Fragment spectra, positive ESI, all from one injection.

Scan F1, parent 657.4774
strong (>30%): 59.0498 [C3H7O+] 117.0910 [C6H13O2+]
medium (5-30%): 57.0342 [C3H5O+] 115.0754 [C6H11O2+] 175.1326 [C9H19O3+] 233.1743 [C12H25O4+]
weak (<5%): 70.0657 99.0808 101.0963 291.2161
ID: [M+H]+ of C33H68O12: PPG (11), CC(O)COC(C)COC(C)COC(C)COC(C)COC(C)COC(C)COC(C)COC(C)COC(C)COC(C)CO. Likely class: Organooxygen compounds. Collision energy 25.
Candidates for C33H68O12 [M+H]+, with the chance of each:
- PPG (11), CC(O)COC(C)COC(C)COC(C)COC(C)COC(C)COC(C)COC(C)COC(C)COC(C)COC(C)CO: 92%
- none of these: 8%

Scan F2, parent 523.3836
strong (>30%): 57.0341 [C3H5O+] 99.0807 [C6H11O+] 157.1221 [C9H17O2+]
medium (5-30%): 59.0498 [C3H7O+] 81.0703 [C6H9+] 101.0963 [C6H13O+] 115.0755 [C6H11O2+] 117.0911 [C6H13O2+] 215.1637 [C12H23O3+]
weak (<5%): 53.0027 70.0654 97.0649 175.1328 [C9H19O3+] 233.1739
ID: Composition C27H55O9+; not identified further. Likely class: Organooxygen compounds. Collision energy 25.

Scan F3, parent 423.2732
strong (>30%): 81.0703 [C6H9+] 93.0702 [C7H9+] 105.0701 [C8H9+] 119.0854 [C9H11+] 131.0854 [C10H11+] 133.1013 [C10H13+] 145.1010 [C11H13+] 159.1169 [C12H15+] 171.1159 [C13H15+] 173.1321 [C13H17+] 211.1476 [C16H19+] 229.1581 [C16H21O+] 247.1689 [C16H23O2+] 355.2264 [C23H31O3+ (CH8O3 lost)] 373.2361 [C23H33O4+ (CH6O2 lost)] 391.2466 [C23H35O5+ (CH4O lost)]
medium (5-30%): 71.0496 [C4H7O+] 83.0493 [C5H7O+] 85.0652 [C5H9O+] 91.0543 [C7H7+] 95.0858 [C7H11+] 97.0647 [C6H9O+] 107.0855 [C8H11+] 115.0757 [C6H11O2+] 121.1011 [C9H13+] 135.0800 [C9H11O+] 137.0957 [C9H13O+] 143.0703 [C7H11O3+] 147.1162 [C11H15+] 157.1004 [C12H13+] 195.1008 [C11H15O3+] 201.1637 [C15H21+] 279.1947 [C17H27O3+] 337.2154 [C23H29O2+ (CH10O4 lost)] 405.2639 [C24H37O5+ (H2O lost)] 423.2750 [C24H39O6+ (precursor)]
ID: Composition C24H39O6+; not identified further. Collision energy 25.

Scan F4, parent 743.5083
strong (>30%): 67.0547 [C5H7+] 79.0546 [C6H7+] 81.0703 [C6H9+] 93.0702 [C7H9+] 95.0858 [C7H11+] 105.0700 [C8H9+] 107.0857 [C8H11+] 109.1013 [C8H13+] 119.0855 [C9H11+] 121.1012 [C9H13+] 127.0752 [C7H11O2+] 131.0854 [C10H11+] 133.1009 [C10H13+] 135.1168 [C10H15+] 145.1007 [C11H13+] 147.1165 [C11H15+] 157.1008 [C12H13+] 159.1165 [C12H15+] 161.1322 [C12H17+] 171.1164 [C13H15+] 173.1322 [C13H17+] 185.1320 [C14H17+] 199.1475 [C15H19+] 315.2313 [C21H31O2+] 657.4493 [C43H61O5+ (CH10O4 lost)] 675.4605 [C43H63O6+ (CH8O3 lost)] 693.4711 [C43H65O7+ (CH6O2 lost)]
medium (5-30%): 91.0545 [C7H7+] 143.0850 [C11H11+] 169.1006 [C13H13+] 183.1165 [C14H15+] 187.1480 [C14H19+] 197.1320 [C15H17+] 211.1479 [C16H19+] 273.1850 [C18H25O2+] 725.4984 [C44H69O8+ (H2O lost)]
ID: Best ion formula, uncertain: C44H71O9+. Collision energy 25.

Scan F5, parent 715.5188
strong (>30%): 59.0498 [C3H7O+] 117.0911 [C6H13O2+]
medium (5-30%): 57.0342 [C3H5O+] 115.0754 [C6H11O2+] 175.1326 [C9H19O3+] 233.1743 [C12H25O4+]
weak (<5%): 99.0808 101.0964 291.2162
ID: [M+H]+ of C36H74O13: PPG (12), CC(O)COC(C)COC(C)COC(C)COC(C)COC(C)COC(C)COC(C)COC(C)COC(C)COC(C)COC(C)CO. Likely class: Organooxygen compounds. Collision energy 25.
Candidates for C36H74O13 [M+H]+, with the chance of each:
- PPG (12), CC(O)COC(C)COC(C)COC(C)COC(C)COC(C)COC(C)COC(C)COC(C)COC(C)COC(C)COC(C)CO: 96%
- none of these: 4%

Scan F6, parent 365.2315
strong (>30%): 81.0703 [C6H9+] 93.0701 [C7H9+] 147.1166 [C11H15+] 221.1530 [C14H21O2+] 347.2206 [C21H31O4+ (H2O lost)] 365.2313 [C21H33O5+ (precursor)]
medium (5-30%): 67.0547 [C5H7+] 71.0495 [C4H7O+] 79.0545 [C6H7+] 85.0651 [C5H9O+] 91.0546 [C7H7+] 95.0857 [C7H11+] 97.0650 [C6H9O+] 105.0699 [C8H9+] 107.0855 [C8H11+] 109.0648 [C7H9O+] 111.0804 [C7H11O+] 119.0854 [C9H11+] 121.1012 [C9H13+] 123.0804 [C8H11O+] 125.0596 [C7H9O2+] 131.0852 [C10H11+] 133.1010 [C10H13+] 135.1167 [C10H15+] 145.1009 [C11H13+] 149.0958 [C10H13O+] 159.1163 [C12H15+] 163.1113 [C11H15O+] 175.1478 [C13H19+] 185.1319 [C14H17+] 187.1471 [C14H19+] 193.1580 [C13H21O+] 203.1425 [C14H19O+] 287.1993 311.2011 [C21H27O2+ (3 H2O lost)] 329.2100 [C21H29O3+ (2 H2O lost)]
ID: Composition C21H33O5+; not identified further. Collision energy 25.

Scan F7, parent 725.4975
strong (>30%): 81.0703 [C6H9+] 93.0702 [C7H9+] 95.0858 [C7H11+] 105.0701 [C8H9+] 107.0857 [C8H11+] 119.0856 [C9H11+] 121.1012 [C9H13+] 131.0854 [C10H11+] 133.1010 [C10H13+] 135.1166 [C10H15+] 145.1010 [C11H13+] 147.1166 [C11H15+] 157.1010 [C12H13+] 159.1166 [C12H15+] 171.1165 [C13H15+] 173.1323 [C13H17+] 185.1322 [C14H17+] 197.1322 [C15H17+] 199.1479 [C15H19+] 657.4503 [C43H61O5+ (CH8O3 lost)] 675.4604 [C43H63O6+ (CH6O2 lost)] 693.4702 [C43H65O7+ (CH4O lost)] 725.4979 [C44H69O8+ (precursor)]
medium (5-30%): 91.0545 [C7H7+] 109.1013 [C8H13+] 127.0753 [C7H11O2+] 143.0853 [C11H11+] 161.1323 [C12H17+] 169.1011 [C13H13+] 183.1163 [C14H15+] 187.1479 [C14H19+] 211.1480 [C16H19+] 213.1634 [C16H21+] 225.1636 [C17H21+] 385.2738 [C25H37O3+] 707.4891 [C44H67O7+ (H2O lost)]
ID: Composition C44H69O8+; not identified further. Collision energy 25.

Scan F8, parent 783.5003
strong (>30%): 783.4995 [C44H72NaO10+ (precursor)]
medium (5-30%): 313.1768 [C18H26NaO3+] 481.2764 [C24H42NaO8+] 765.4887 [C44H70NaO9+ (H2O lost)]
weak (<5%): 70.0656 87.0507 87.0566 96.8855 195.8712 325.2119 369.2395 [C22H34NaO3+] 375.2502 [C21H36NaO4+] 419.2413 [C22H36NaO6+] 419.2792 [C25H39O5+] 437.2500 [C22H38NaO7+] 463.2659 [C24H40NaO7+] 475.3027 [C26H44NaO6+] 493.3123 [C26H46NaO7+] 621.4111 [C37H58NaO6+] 647.4280 [C39H60NaO6+] 665.4382 [C39H62NaO7+] 671.4673 685.4783 685.4852 689.4712 703.4883 721.5001 [C43H70NaO7+ (CH2O3 lost)] 723.4725 723.4832 [C44H67O8+ (H5NaO2 lost)] 733.4617 747.4798 751.4769 [C43H68NaO9+ (CH4O lost)]
ID: Likely formula C44H72O10 ([M+Na]+, ion C44H72NaO10+). Collision energy 25.

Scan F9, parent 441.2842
strong (>30%): 71.0496 [C4H7O+] 79.0548 [C6H7+] 81.0703 [C6H9+] 85.0651 [C5H9O+] 91.0544 [C7H7+] 93.0701 [C7H9+] 95.0494 [C6H7O+] 95.0858 [C7H11+] 105.0700 [C8H9+] 107.0856 [C8H11+] 119.0855 [C9H11+] 121.1013 [C9H13+] 123.0807 [C8H11O+] 131.0856 [C10H11+] 133.1006 [C10H13+] 145.1009 [C11H13+] 147.1166 [C11H15+] 159.1164 [C12H15+] 173.1318 [C13H17+] 347.2198 355.2275 [C23H31O3+ (CH10O4 lost)] 373.2369 [C23H33O4+ (CH8O3 lost)] 391.2474 [C23H35O5+ (CH6O2 lost)] 409.2595 [C23H37O6+ (CH4O lost)] 441.2875 [C24H41O7+ (precursor)]
medium (5-30%): 96.8850 97.0648 [C6H9O+] 115.0752 [C6H11O2+] 127.0384 [C6H7O3+] 127.0748 [C7H11O2+] 135.1163 [C10H15+] 157.1002 [C12H13+] 171.1165 [C13H15+] 185.1321 [C14H17+] 201.1629 [C15H21+] 365.2304
ID: Composition C24H41O7+; not identified further. Collision energy 25.

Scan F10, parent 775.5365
strong (>30%): 81.0703 [C6H9+] 91.0545 [C7H7+] 93.0701 [C7H9+] 95.0858 [C7H11+] 105.0700 [C8H9+] 107.0857 [C8H11+] 109.1014 [C8H13+] 119.0855 [C9H11+] 121.1012 [C9H13+] 127.0753 [C7H11O2+] 131.0853 [C10H11+] 133.1010 [C10H13+] 145.1008 [C11H13+] 147.1167 [C11H15+] 157.1010 [C12H13+] 159.1012 [C8H15O3+] 159.1165 [C12H15+] 161.1322 [C12H17+] 171.1165 [C13H15+] 173.1320 [C13H17+] 185.1326 [C14H17+] 199.1479 [C15H19+] 347.2207 [C21H31O4+] 365.2307 373.2365 [C23H33O4+] 391.2473 [C23H35O5+] 689.4767 [C44H65O6+ (CH10O4 lost)] 707.4882 [C44H67O7+ (CH8O3 lost)]
medium (5-30%): 67.0548 [C5H7+] 79.0547 [C6H7+] 135.1167 [C10H15+] 143.0854 [C11H11+] 187.1478 [C14H19+] 201.1633 [C15H21+] 329.2467 [C22H33O2+] 379.2472 [C22H35O5+]
ID: Composition C45H75O10+; not identified further. Collision energy 25.

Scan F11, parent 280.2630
strong (>30%): 69.0704 [C5H9+] 81.0703 [C6H9+] 83.0859 [C6H11+] 95.0858 [C7H11+] 109.1013 [C8H13+] 245.2259 [C18H29+ (H2O + NH3 lost)] 263.2364 [C18H31O+ (NH3 lost)] 280.2629 [C18H34NO+ (precursor)]
medium (5-30%): 55.0549 [C4H7+] 57.0705 [C4H9+] 67.0548 [C5H7+] 71.0861 [C5H11+] 93.0702 [C7H9+] 97.1014 [C7H13+] 100.0760 [C5H10NO+] 107.0857 [C8H11+] 111.0806 [C7H11O+] 111.1170 [C8H15+] 114.0915 [C6H12NO+] 119.0856 [C9H11+] 121.1012 [C9H13+] 123.1169 [C9H15+] 128.1069 [C7H14NO+] 133.1009 [C10H13+] 135.1166 [C10H15+] 137.1324 [C10H17+] 142.1224 [C8H16NO+] 147.1164 [C11H15+] 149.1324 [C11H17+] 150.0263 151.1479 [C11H19+] 161.1322 163.1479 [C12H19+] 165.1635 [C12H21+] 175.1479 179.1792 [C13H23+]
ID: Composition C18H34NO+; not identified further. Collision energy 25.

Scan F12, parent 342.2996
strong (>30%): 86.0604 [C4H8NO+]
medium (5-30%): 87.0444 [C4H7O2+] 104.0708 [C4H10NO2+] 342.2997 [C20H40NO3+ (precursor)]
weak (<5%): 57.0705 [C4H9+] 71.0861 [C5H11+] 85.1017 [C6H13+] 95.0858 [C7H11+] 106.0501
ID: Neutral formula C20H39NO3 ([M+H]+); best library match GABA-C16:0, SMILES CCCCCCCCCCCCCCCC(=O)NCCCC(=O)O. The spectrum does not separate it from N-Stearoylglycine. Collision energy 25.

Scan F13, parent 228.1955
strong (>30%): 67.0548 [C5H7+] 81.0703 [C6H9+] 83.0859 [C6H11+] 95.0858 [C7H11+] 97.1014 [C7H13+] 109.1013 [C8H13+] 175.1478 [C13H19+ (2 H2O + NH3 lost)]
medium (5-30%): 55.0549 [C4H7+] 57.0705 [C4H9+] 69.0704 [C5H9+] 71.0496 [C4H7O+] 85.0652 [C5H9O+] 86.0968 [C5H12N+] 93.0703 [C7H9+] 97.0651 [C6H9O+] 107.0856 [C8H11+] 111.0806 [C7H11O+] 111.1169 [C8H15+] 119.0855 [C9H11+] 123.1168 [C9H15+] 133.1010 [C10H13+ (C3H13NO2 lost)] 135.1164 [C10H15+ (C3H11NO2 lost)] 137.0959 147.1164 [C11H15+ (C2H11NO2 lost)] 149.1323 [C11H17+ (C2H9NO2 lost)] 151.1478 [C11H19+ (C2H7NO2 lost)] 193.1584 [C13H21O+ (H2O + NH3 lost)] 210.1849 [C13H24NO+ (H2O lost)] 211.1687 [C13H23O2+ (NH3 lost)] 228.1956 [C13H26NO2+ (precursor)]
weak (<5%): 87.1002 105.0700 [C8H9+] 121.1011 [C9H13+] 127.1117 [C8H15O+] 129.0909 [C7H13O2+ (C6H13N lost)] 151.1117 [C10H15O+ (C3H11NO lost)]
ID: Composition C13H26NO2+; not identified further. Likely class: Fatty Acyls. Collision energy 25.

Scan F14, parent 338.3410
strong (>30%): 338.3409 [C22H44NO+ (precursor)]
medium (5-30%): 55.0549 [C4H7+] 57.0705 [C4H9+] 69.0704 [C5H9+] 71.0860 [C5H11+] 81.0703 [C6H9+] 83.0859 [C6H11+] 85.1015 [C6H13+] 95.0858 [C7H11+] 97.1014 [C7H13+] 100.0759 [C5H10NO+] 109.1013 [C8H13+] 111.1169 [C8H15+] 114.0914 [C6H12NO+] 121.1011 [C9H13+] 135.1166 [C10H15+] 149.1322 [C11H17+] 303.3039 [C22H39+ (H2O + NH3 lost)] 321.3144 [C22H41O+ (NH3 lost)]
weak (<5%): 67.0548 [C5H7+] 86.0604 [C4H8NO+] 93.0702 [C7H9+] 97.0651 [C6H9O+] 107.0857 [C8H11+] 111.0805 [C7H11O+] 123.1168 [C9H15+] 125.0961 [C8H13O+] 125.1324 [C9H17+] 128.1069 [C7H14NO+] 139.1113 [C9H15O+] 142.1225 [C8H16NO+] 153.1268 [C10H17O+] 163.1479 [C12H19+] 170.1535 [C10H20NO+] 184.1693 [C11H22NO+] 240.2318 [C15H30NO+ (C7H14 lost)]
ID: Composition C22H44NO+; not identified further. Likely class: Fatty Acyls. Collision energy 25.

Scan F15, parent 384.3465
strong (>30%): 338.3410 [C22H44NO+ (CH2O2 lost)]
medium (5-30%): 57.0706 [C4H9+] 69.0704 [C5H9+] 71.0861 [C5H11+] 81.0703 [C6H9+] 83.0860 [C6H11+] 95.0858 [C7H11+] 97.1015 [C7H13+] 111.1170 [C8H15+] 303.3040 [C22H39+ (CH7NO3 lost)] 321.3144 [C22H41O+ (CH5NO2 lost)]
weak (<5%): 55.0548 67.0546 85.1015 [C6H13+] 86.0602 89.0601 93.0700 97.0648 100.0760 [C5H10NO+] 107.0855 109.1013 [C8H13+] 111.0804 114.0914 [C6H12NO+] 121.1012 125.0959 125.1322 128.1067 135.1166 [C10H15+] 149.1324 163.1475
ID: Likely formula C23H45NO3 ([M+H]+, ion C23H46NO3+). Likely class: Fatty Acyls. Collision energy 25.

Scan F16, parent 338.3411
strong (>30%): 338.3410 [C22H44NO+ (precursor)]
medium (5-30%): 57.0705 [C4H9+] 69.0704 [C5H9+] 71.0861 [C5H11+] 81.0703 [C6H9+] 83.0859 [C6H11+] 95.0858 [C7H11+] 97.1014 [C7H13+] 100.0759 [C5H10NO+] 109.1013 [C8H13+] 111.1170 [C8H15+] 114.0914 [C6H12NO+] 121.1012 [C9H13+] 135.1167 [C10H15+] 303.3038 [C22H39+ (H2O + NH3 lost)] 321.3145 [C22H41O+ (NH3 lost)]
weak (<5%): 55.0549 [C4H7+] 67.0548 [C5H7+] 85.1015 [C6H13+] 86.0605 [C4H8NO+] 93.0701 [C7H9+] 97.0651 [C6H9O+] 107.0857 [C8H11+] 111.0806 [C7H11O+] 123.1168 [C9H15+] 125.0961 [C8H13O+] 125.1325 [C9H17+] 128.1070 [C7H14NO+] 139.1116 [C9H15O+] 142.1224 [C8H16NO+] 149.1323 [C11H17+] 153.1270 [C10H17O+] 156.1381 [C9H18NO+] 163.1480 [C12H19+] 254.2469 [C16H32NO+ (C6H12 lost)] 268.2633 [C17H34NO+ (C5H10 lost)]
ID: Composition C22H44NO+; not identified further. Likely class: Fatty Acyls. Possibly formed in the source. Collision energy 25.

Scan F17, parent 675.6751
strong (>30%): 338.3409 [C22H44NO+]
medium (5-30%): 57.0705 [C4H9+] 69.0704 [C5H9+] 71.0860 [C5H11+] 83.0859 [C6H11+] 95.0858 [C7H11+] 97.1014 [C7H13+] 321.3143 [C22H41O+]
weak (<5%): 55.0549 81.0703 [C6H9+] 85.1015 97.0650 100.0759 109.1013 111.0806 111.1169 [C8H15+] 114.0914 121.1011 128.1069 135.1167 149.1322 303.3037 [C22H39+]
ID: Composition C44H87N2O2+; not identified further. Likely class: Fatty Acyls. Collision energy 25.

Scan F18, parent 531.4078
strong (>30%): 105.0007 [C3H5O2S+]
medium (5-30%): 57.0705 71.0861 [C5H11+] 73.0289 [C3H5O2+] 77.0061 [C2H5OS+] 85.1016 [C6H13+] 97.1015 [C7H13+] 111.1170 [C8H15+] 123.0110 [C3H7O3S+] 273.1877 [C15H29O2S+] 291.1982 [C15H31O3S+] 345.2087 [C18H33O4S+] 531.4054 [C30H59O5S+ (precursor)]
weak (<5%): 55.0185 55.0549 58.9956 59.0432 69.0705 83.0860 [C6H11+] 99.1171 [C7H15+] 113.1325 [C8H17+] 125.1326 [C9H17+] 169.1949 [C12H25+]
ID: C30H58O5S, [M+H]+: CCCCCCCCCCCCOC(=O)CCSCCC(=O)OCCCCCCC(O)CCCCC or an isomer (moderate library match). Chain isomers are possible. Belongs to Organic acids and derivatives / Carboxylic acids and derivatives. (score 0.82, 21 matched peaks). Collision energy 25.

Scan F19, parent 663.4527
strong (>30%): 439.2025 [C26H32O4P+] 495.2649 [C30H40O4P+] 607.3901 [C38H56O4P+ (C4H8 lost)] 663.4548 [C42H64O4P+ (precursor)]
medium (5-30%): 57.0704 327.0773 383.1399 [C22H24O4P+] 551.3277 [C34H48O4P+]
weak (<5%): 55.0295 89.0599 115.0868 283.2627 309.2787
ID: Tentative: Tris(2,4-di-tert-butylphenyl)phosphate (C42H63O4P, [M+H]+), c1(C(C)(C)C)ccc(OP(=O)(Oc2ccc(C(C)(C)C)cc2C(C)(C)C)Oc2ccc(C(C)(C)C)cc2C(C)(C)C)c(C(C)(C)C)c1, or a close isomer. (Organic acids and derivatives / Organic phosphoric acids and derivatives). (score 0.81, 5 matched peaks). Collision energy 25.

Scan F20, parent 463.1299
strong (>30%): 223.0633 225.0425 297.0821 [C20H10FN2+] 299.0613 [C16H13NO3S+•]
medium (5-30%): 73.0472 91.0576 [C4H11S+] 96.8845 167.0549 285.0085 355.0690 [C19H10F3N2O2+] 371.0999 [C20H14F3N2O2+ (C3H8OS lost)]
ID: Composition C23H22F3N2O3S+; not identified further. Collision energy 25.
